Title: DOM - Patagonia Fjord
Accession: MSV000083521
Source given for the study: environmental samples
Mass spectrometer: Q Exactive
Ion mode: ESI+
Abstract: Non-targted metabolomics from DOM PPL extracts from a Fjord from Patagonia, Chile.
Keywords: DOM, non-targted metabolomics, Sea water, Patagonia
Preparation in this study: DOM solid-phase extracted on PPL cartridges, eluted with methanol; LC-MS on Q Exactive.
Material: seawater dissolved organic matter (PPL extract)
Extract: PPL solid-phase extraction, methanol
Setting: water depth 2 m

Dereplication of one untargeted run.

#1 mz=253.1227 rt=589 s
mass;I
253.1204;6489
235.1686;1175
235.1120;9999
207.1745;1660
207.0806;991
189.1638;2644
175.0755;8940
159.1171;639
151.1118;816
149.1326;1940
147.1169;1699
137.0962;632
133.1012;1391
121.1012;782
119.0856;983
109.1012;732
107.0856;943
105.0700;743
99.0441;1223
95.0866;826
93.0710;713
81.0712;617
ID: No confident match or formula.

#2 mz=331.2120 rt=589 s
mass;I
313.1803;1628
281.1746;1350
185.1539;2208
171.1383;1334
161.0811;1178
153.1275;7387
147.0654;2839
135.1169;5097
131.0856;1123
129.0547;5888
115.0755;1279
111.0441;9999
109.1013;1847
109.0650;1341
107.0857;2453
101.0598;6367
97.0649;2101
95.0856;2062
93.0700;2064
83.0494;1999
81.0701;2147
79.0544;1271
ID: Likely formula C17H30O6 ([M+H]+, ion C17H31O6+). Likely class: Fatty Acyls. Estimated probability 0.96.
Annotated peaks: 79.0544 C6H7+ | 81.0701 C6H9+ | 83.0494 C5H7O+ | 93.0700 C7H9+ | 95.0856 C7H11+ | 97.0649 C6H9O+ | 101.0598 C5H9O2+ | 107.0857 C8H11+ | 109.0650 C7H9O+ | 109.1013 C8H13+ | 111.0441 C6H7O2+ | 115.0755 C6H11O2+ | 129.0547 C6H9O3+ | 131.0856 C10H11+ | 135.1169 C10H15+ | 147.0654 C6H11O4+ | 153.1275 C10H17O+ | 161.0811 C7H13O4+ | 171.1383 C10H19O2+ | 185.1539 C11H21O2+ | 281.1746 C16H25O4+

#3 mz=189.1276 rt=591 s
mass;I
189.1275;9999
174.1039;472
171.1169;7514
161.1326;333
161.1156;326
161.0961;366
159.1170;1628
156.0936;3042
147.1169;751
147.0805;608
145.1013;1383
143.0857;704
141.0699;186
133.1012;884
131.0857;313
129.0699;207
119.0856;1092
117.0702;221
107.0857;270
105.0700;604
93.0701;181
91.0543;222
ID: Composition C13H17O+; not identified further. Estimated probability 1.00.
Annotated peaks: 105.0700 C8H9+ | 119.0856 C9H11+ | 131.0857 C10H11+ | 143.0857 C11H11+ | 145.1013 C11H13+ | 147.0805 C10H11O+ | 147.1169 C11H15+ | 156.0936 C12H12+• | 159.1170 C12H15+ | 161.0961 C11H13O+ | 161.1326 C12H17+ | 171.1169 C13H15+ | 189.1275 C13H17O+ (precursor)

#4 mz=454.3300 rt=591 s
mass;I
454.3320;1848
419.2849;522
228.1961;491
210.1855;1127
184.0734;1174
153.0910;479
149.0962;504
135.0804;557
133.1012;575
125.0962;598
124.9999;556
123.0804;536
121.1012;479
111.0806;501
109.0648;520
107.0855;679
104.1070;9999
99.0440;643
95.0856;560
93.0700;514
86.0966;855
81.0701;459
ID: Likely formula C22H48NO6P ([M+H]+, ion C22H49NO6P+). Likely class: Glycerophospholipids. Estimated probability 0.93.
Annotated peaks: 81.0701 C6H9+ | 86.0966 C5H12N+ | 93.0700 C7H9+ | 95.0856 C7H11+ | 99.0440 C5H7O2+ | 104.1070 C5H14NO+ | 107.0855 C8H11+ | 109.0648 C7H9O+ | 111.0806 C7H11O+ | 124.9999 C2H6O4P+ | 125.0962 C8H13O+ | 135.0804 C9H11O+ | 149.0962 C10H13O+ | 153.0910 C9H13O2+ | 184.0734 C5H15NO4P+ | 210.1855 C13H24NO+ | 228.1961 C13H26NO2+ | 454.3320 C22H49NO6P+ (precursor)

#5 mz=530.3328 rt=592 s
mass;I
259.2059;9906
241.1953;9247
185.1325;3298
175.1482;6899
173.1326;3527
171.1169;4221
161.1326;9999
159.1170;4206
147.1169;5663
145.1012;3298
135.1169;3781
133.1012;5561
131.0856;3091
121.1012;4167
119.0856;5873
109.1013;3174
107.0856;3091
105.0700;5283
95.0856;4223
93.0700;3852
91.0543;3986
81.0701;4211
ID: Likely formula C27H44O9 ([M+NH4]+, ion C27H48NO9+). Estimated probability 0.97.
Annotated peaks: 81.0701 C6H9+ | 91.0543 C7H7+ | 93.0700 C7H9+ | 95.0856 C7H11+ | 105.0700 C8H9+ | 107.0856 C8H11+ | 109.1013 C8H13+ | 119.0856 C9H11+ | 131.0856 C10H11+ | 135.1169 C10H15+ | 145.1012 C11H13+ | 147.1169 C11H15+ | 159.1170 C12H15+ | 161.1326 C12H17+ | 171.1169 C13H15+ | 173.1326 C13H17+ | 175.1482 C13H19+ | 185.1325 C14H17+ | 241.1953 C18H25+ | 259.2059 C18H27O+

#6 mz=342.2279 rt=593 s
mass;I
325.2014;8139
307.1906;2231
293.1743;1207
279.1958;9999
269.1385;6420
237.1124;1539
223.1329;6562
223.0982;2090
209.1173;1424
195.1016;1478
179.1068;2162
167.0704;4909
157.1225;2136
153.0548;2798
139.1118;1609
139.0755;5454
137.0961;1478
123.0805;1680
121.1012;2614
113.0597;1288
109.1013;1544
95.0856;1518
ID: Likely formula C18H28O5 ([M+NH4]+, ion C18H32NO5+). Estimated probability 0.93.
Annotated peaks: 95.0856 C7H11+ | 109.1013 C8H13+ | 113.0597 C6H9O2+ | 137.0961 C9H13O+ | 139.0755 C8H11O2+ | 139.1118 C9H15O+ | 153.0548 C8H9O3+ | 157.1225 C9H17O2+ | 167.0704 C9H11O3+ | 179.1068 C11H15O2+ | 195.1016 C11H15O3+ | 209.1173 C12H17O3+ | 223.1329 C13H19O3+ | 269.1385 C14H21O5+ | 279.1958 C17H27O3+ | 293.1743 C17H25O4+ | 307.1906 C18H27O4+ | 325.2014 C18H29O5+

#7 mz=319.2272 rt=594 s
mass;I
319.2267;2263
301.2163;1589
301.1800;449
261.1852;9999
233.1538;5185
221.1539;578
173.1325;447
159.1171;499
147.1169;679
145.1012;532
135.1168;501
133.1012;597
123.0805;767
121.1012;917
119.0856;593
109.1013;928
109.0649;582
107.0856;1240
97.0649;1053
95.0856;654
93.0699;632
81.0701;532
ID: Composition C20H31O3+; not identified further. Estimated probability 1.00.
Annotated peaks: 81.0701 C6H9+ | 93.0699 C7H9+ | 95.0856 C7H11+ | 97.0649 C6H9O+ | 107.0856 C8H11+ | 109.0649 C7H9O+ | 109.1013 C8H13+ | 119.0856 C9H11+ | 135.1168 C10H15+ | 145.1012 C11H13+ | 147.1169 C11H15+ | 159.1171 C12H15+ | 173.1325 C13H17+ | 221.1539 C14H21O2+ | 233.1538 C15H21O2+ | 261.1852 C17H25O2+ | 301.2163 C20H29O2+ | 319.2267 C20H31O3+ (precursor)

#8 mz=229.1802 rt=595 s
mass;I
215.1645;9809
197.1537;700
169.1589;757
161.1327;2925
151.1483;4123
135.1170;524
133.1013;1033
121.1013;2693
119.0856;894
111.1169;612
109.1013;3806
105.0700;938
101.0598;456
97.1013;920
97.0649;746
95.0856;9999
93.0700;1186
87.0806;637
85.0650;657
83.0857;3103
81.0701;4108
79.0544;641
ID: Likely formula C13H24O3 ([M+H]+, ion C13H25O3+). Likely class: Fatty Acyls. Estimated probability 0.99.
Annotated peaks: 79.0544 C6H7+ | 81.0701 C6H9+ | 83.0857 C6H11+ | 85.0650 C5H9O+ | 87.0806 C5H11O+ | 93.0700 C7H9+ | 95.0856 C7H11+ | 97.0649 C6H9O+ | 97.1013 C7H13+ | 101.0598 C5H9O2+ | 105.0700 C8H9+ | 109.1013 C8H13+ | 111.1169 C8H15+ | 119.0856 C9H11+ | 135.1170 C10H15+ | 151.1483 C11H19+ | 161.1327 C12H17+ | 169.1589 C11H21O+ | 197.1537 C12H21O2+ | 215.1645 C12H23O3+

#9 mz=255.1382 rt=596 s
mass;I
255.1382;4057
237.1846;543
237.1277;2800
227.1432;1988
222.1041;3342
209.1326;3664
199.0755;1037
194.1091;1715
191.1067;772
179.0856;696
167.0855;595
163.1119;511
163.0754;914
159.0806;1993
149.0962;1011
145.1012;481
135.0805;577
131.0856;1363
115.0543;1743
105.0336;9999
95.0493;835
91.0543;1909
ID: Composition C17H19O2+; not identified further. Estimated probability 1.00.
Annotated peaks: 91.0543 C7H7+ | 95.0493 C6H7O+ | 105.0336 C7H5O+ | 115.0543 C9H7+ | 131.0856 C10H11+ | 135.0805 C9H11O+ | 145.1012 C11H13+ | 149.0962 C10H13O+ | 159.0806 C11H11O+ | 163.0754 C10H11O2+ | 163.1119 C11H15O+ | 167.0855 C13H11+ | 179.0856 C14H11+ | 191.1067 C12H15O2+ | 194.1091 C15H14+• | 199.0755 C13H11O2+ | 209.1326 C16H17+ | 222.1041 C16H14O+• | 227.1432 C16H19O+ | 237.1277 C17H17O+ | 255.1382 C17H19O2+ (precursor)

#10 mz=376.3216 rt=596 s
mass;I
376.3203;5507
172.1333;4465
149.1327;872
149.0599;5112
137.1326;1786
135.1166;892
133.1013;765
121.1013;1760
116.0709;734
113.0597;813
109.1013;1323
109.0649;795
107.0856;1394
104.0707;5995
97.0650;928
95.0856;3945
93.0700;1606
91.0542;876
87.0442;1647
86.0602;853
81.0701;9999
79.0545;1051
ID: Composition C24H42NO2+; not identified further. Estimated probability 0.99.
Annotated peaks: 79.0545 C6H7+ | 81.0701 C6H9+ | 86.0602 C4H8NO+ | 87.0442 C4H7O2+ | 91.0542 C7H7+ | 93.0700 C7H9+ | 95.0856 C7H11+ | 97.0650 C6H9O+ | 104.0707 C4H10NO2+ | 107.0856 C8H11+ | 109.0649 C7H9O+ | 109.1013 C8H13+ | 113.0597 C6H9O2+ | 116.0709 C5H10NO2+ | 135.1166 C10H15+ | 137.1326 C10H17+ | 149.0599 C9H9O2+ | 149.1327 C11H17+ | 172.1333 C9H18NO2+ | 376.3203 C24H42NO2+ (precursor)

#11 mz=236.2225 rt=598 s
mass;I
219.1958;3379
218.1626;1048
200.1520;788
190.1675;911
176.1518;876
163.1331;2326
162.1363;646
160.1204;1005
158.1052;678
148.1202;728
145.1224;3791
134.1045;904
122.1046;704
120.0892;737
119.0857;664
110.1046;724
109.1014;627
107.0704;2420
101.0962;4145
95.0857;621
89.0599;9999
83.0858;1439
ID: Likely formula C12H26O3 ([M+NH4]+, ion C12H30NO3+). Likely class: Organooxygen compounds. Estimated probability 1.00.
Structure candidates for C12H26O3 [M+NH4]+, most likely first: 1-[2-(2-butoxyethoxy)ethoxy]butane, CCCCOCCOCCOCCCC: 50% | none of these: 50%
Annotated peaks: 83.0858 C6H11+ | 95.0857 C7H11+ | 101.0962 C6H13O+ | 107.0704 C4H11O3+ | 109.1014 C8H13+ | 163.1331 C8H19O3+ | 219.1958 C12H27O3+

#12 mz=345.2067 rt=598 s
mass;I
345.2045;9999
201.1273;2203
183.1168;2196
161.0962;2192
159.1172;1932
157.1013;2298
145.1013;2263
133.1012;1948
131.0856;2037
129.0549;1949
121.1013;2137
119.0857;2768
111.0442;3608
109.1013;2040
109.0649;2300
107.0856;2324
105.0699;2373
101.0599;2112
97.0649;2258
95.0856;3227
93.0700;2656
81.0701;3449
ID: Composition C21H29O4+; not identified further. Estimated probability 0.98.
Annotated peaks: 81.0701 C6H9+ | 93.0700 C7H9+ | 95.0856 C7H11+ | 97.0649 C6H9O+ | 101.0599 C5H9O2+ | 105.0699 C8H9+ | 107.0856 C8H11+ | 109.0649 C7H9O+ | 109.1013 C8H13+ | 111.0442 C6H7O2+ | 119.0857 C9H11+ | 129.0549 C6H9O3+ | 131.0856 C10H11+ | 145.1013 C11H13+ | 157.1013 C12H13+ | 159.1172 C12H15+ | 161.0962 C11H13O+ | 183.1168 C14H15+ | 201.1273 C14H17O+ | 345.2045 C21H29O4+ (precursor)

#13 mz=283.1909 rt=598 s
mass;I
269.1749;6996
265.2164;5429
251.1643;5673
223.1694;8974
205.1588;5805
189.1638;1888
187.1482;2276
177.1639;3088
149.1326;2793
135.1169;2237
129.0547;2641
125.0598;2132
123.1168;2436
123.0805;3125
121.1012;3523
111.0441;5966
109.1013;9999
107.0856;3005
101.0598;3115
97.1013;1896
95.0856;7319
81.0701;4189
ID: Likely formula C16H26O4 ([M+H]+, ion C16H27O4+). Estimated probability 0.93.
Annotated peaks: 81.0701 C6H9+ | 95.0856 C7H11+ | 97.1013 C7H13+ | 101.0598 C5H9O2+ | 107.0856 C8H11+ | 109.1013 C8H13+ | 111.0441 C6H7O2+ | 123.1168 C9H15+ | 125.0598 C7H9O2+ | 129.0547 C6H9O3+ | 135.1169 C10H15+ | 149.1326 C11H17+ | 177.1639 C13H21+ | 187.1482 C14H19+ | 189.1638 C14H21+ | 205.1588 C14H21O+ | 223.1694 C14H23O2+ | 251.1643 C15H23O3+ | 269.1749 C15H25O4+

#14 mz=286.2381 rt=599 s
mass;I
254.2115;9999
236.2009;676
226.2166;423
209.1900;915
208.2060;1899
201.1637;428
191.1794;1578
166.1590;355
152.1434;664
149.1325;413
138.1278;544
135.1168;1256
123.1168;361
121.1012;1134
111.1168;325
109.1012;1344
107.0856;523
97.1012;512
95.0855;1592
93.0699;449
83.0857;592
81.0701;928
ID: Likely formula C16H31NO3 ([M+H]+, ion C16H32NO3+). Estimated probability 0.99.
Annotated peaks: 81.0701 C6H9+ | 83.0857 C6H11+ | 93.0699 C7H9+ | 95.0855 C7H11+ | 97.1012 C7H13+ | 107.0856 C8H11+ | 109.1012 C8H13+ | 135.1168 C10H15+ | 138.1278 C9H16N+ | 149.1325 C11H17+ | 152.1434 C10H18N+ | 191.1794 C14H23+ | 201.1637 C15H21+ | 208.2060 C14H26N+ | 209.1900 C14H25O+ | 226.2166 C14H28NO+ | 236.2009 C15H26NO+ | 254.2115 C15H28NO2+

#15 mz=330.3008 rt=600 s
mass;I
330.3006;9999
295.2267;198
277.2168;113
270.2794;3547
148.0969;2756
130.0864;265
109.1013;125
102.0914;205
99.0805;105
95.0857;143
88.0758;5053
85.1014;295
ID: Composition C19H40NO3+; not identified further. Estimated probability 0.99.
Annotated peaks: 85.1014 C6H13+ | 88.0758 C4H10NO+ | 102.0914 C5H12NO+ | 130.0864 C6H12NO2+ | 148.0969 C6H14NO3+ | 270.2794 C17H36NO+ | 330.3006 C19H40NO3+ (precursor)

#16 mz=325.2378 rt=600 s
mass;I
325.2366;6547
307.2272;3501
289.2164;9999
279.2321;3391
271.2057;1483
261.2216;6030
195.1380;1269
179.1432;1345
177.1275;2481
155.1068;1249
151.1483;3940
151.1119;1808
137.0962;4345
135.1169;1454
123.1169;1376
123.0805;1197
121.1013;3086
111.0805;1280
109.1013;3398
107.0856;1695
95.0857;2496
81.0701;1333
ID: Likely formula C19H32O4 ([M+H]+, ion C19H33O4+). Estimated probability 0.89.
Annotated peaks: 81.0701 C6H9+ | 95.0857 C7H11+ | 107.0856 C8H11+ | 109.1013 C8H13+ | 111.0805 C7H11O+ | 123.1169 C9H15+ | 135.1169 C10H15+ | 137.0962 C9H13O+ | 151.1119 C10H15O+ | 151.1483 C11H19+ | 155.1068 C9H15O2+ | 177.1275 C12H17O+ | 179.1432 C12H19O+ | 195.1380 C12H19O2+ | 261.2216 C18H29O+ | 271.2057 C19H27O+ | 279.2321 C18H31O2+ | 289.2164 C19H29O2+ | 307.2272 C19H31O3+ | 325.2366 C19H33O4+ (precursor)

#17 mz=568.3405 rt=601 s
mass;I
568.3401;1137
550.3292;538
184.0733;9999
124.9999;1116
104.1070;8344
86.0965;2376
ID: lysophosphatidylcholine; LPC 22:6; C30H50NO7P; [M+H]+.
Annotated peaks: 86.0965 C5H12N+ | 104.1070 C5H14NO+ | 124.9999 C2H6O4P+ | 184.0733 C5H15NO4P+ | 550.3292 C30H49NO6P+ | 568.3401 C30H51NO7P+ (precursor)

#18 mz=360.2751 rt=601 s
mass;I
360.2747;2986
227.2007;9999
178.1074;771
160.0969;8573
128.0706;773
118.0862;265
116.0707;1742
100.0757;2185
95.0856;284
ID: Composition C19H38NO5+; not identified further. Estimated probability 0.98.
Annotated peaks: 100.0757 C5H10NO+ | 116.0707 C5H10NO2+ | 128.0706 C6H10NO2+ | 160.0969 C7H14NO3+ | 178.1074 C7H16NO4+ | 227.2007 C14H27O2+ | 360.2747 C19H38NO5+ (precursor)

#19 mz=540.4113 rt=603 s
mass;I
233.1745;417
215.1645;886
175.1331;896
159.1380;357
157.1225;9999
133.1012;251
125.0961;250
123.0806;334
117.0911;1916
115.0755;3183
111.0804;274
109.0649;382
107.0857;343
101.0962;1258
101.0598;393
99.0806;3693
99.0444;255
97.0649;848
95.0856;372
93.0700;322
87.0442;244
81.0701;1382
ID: Likely formula C27H54O9 ([M+NH4]+, ion C27H58NO9+). Likely class: Organooxygen compounds. Estimated probability 0.95.
Structure candidates for C27H54O9 [M+NH4]+, most likely first: C=CCOCC(C)OCC(C)OCC(C)OCC(C)OCC(C)OCC(C)OCC(C)OCC(C)O (in silico): 20% | none of these: 80%
Annotated peaks: 81.0701 C6H9+ | 97.0649 C6H9O+ | 99.0806 C6H11O+ | 101.0962 C6H13O+ | 115.0755 C6H11O2+ | 117.0911 C6H13O2+ | 157.1225 C9H17O2+ | 175.1331 C9H19O3+ | 215.1645 C12H23O3+ | 233.1745 C12H25O4+

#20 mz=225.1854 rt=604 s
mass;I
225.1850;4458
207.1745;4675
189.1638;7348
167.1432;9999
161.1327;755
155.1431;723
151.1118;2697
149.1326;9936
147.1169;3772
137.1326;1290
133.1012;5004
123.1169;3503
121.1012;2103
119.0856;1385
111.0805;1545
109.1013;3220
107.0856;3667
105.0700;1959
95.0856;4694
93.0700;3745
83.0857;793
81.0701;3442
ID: Composition C14H25O2+; not identified further. Estimated probability 1.00.
Annotated peaks: 81.0701 C6H9+ | 83.0857 C6H11+ | 93.0700 C7H9+ | 95.0856 C7H11+ | 105.0700 C8H9+ | 107.0856 C8H11+ | 109.1013 C8H13+ | 111.0805 C7H11O+ | 119.0856 C9H11+ | 123.1169 C9H15+ | 137.1326 C10H17+ | 147.1169 C11H15+ | 149.1326 C11H17+ | 151.1118 C10H15O+ | 155.1431 C10H19O+ | 161.1327 C12H17+ | 167.1432 C11H19O+ | 189.1638 C14H21+ | 207.1745 C14H23O+ | 225.1850 C14H25O2+ (precursor)
